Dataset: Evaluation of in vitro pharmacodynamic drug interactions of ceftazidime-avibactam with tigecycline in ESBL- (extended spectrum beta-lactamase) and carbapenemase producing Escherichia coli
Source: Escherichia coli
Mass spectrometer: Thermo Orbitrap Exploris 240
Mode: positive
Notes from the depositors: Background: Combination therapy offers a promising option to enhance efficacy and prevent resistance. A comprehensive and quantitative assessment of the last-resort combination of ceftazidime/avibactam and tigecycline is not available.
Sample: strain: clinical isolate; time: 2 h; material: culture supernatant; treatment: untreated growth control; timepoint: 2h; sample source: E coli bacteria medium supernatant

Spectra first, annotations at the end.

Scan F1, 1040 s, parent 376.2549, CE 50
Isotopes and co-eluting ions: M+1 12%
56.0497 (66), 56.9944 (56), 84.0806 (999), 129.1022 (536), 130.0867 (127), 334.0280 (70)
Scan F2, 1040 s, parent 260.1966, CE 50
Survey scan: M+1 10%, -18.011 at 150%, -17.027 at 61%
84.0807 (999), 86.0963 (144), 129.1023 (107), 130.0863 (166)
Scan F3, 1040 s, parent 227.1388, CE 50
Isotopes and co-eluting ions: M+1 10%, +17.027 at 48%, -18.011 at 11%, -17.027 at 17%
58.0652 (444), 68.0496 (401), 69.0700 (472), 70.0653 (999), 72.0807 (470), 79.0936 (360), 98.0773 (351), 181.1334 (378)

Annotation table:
F1 (376.2549): C16H34N5O5+; most likely C16H33N5O5 as [M+H]+. No structure assigned. Class: Polypeptides.
Ranked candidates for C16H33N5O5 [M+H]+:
lysylthreonyllysine, CC(O)C(NC(=O)C(N)CCCCN)C(=O)NC(CCCCN)C(=O)O: 21%
threonyllysyllysine, CC(O)C(N)C(=O)NC(CCCCN)C(=O)NC(CCCCN)C(=O)O: 6%
something else: 73%
Peak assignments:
56.0497 = C3H6N+
84.0806 = C5H10N+
129.1022 = C6H13N2O+
130.0867 = C6H12NO2+
F2 (260.1966): C12H26N3O3+; most likely C12H25N3O3 as [M+H]+. No structure assigned. Class: Carboxylic acids and derivatives.
Peak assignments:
84.0807 = C5H10N+
86.0963 = C5H12N+
129.1023 = C6H13N2O+
130.0863 = C6H12NO2+
F3 (227.1388): C11H19N2O3+; most likely C11H18N2O3 as [M+H]+. No structure assigned. Class: Carboxylic acids and derivatives.
Ranked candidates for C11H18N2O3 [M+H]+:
CCC(C)C(NC(=O)C1=NCCC1)C(=O)O (in silico): 12%
something else: 88%
Peak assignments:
58.0652 = C3H8N+
68.0496 = C4H6N+
69.0700 = C5H9+
70.0653 = C4H8N+
72.0807 = C4H10N+
181.1334 = C10H17N2O+ (CH2O2 lost)
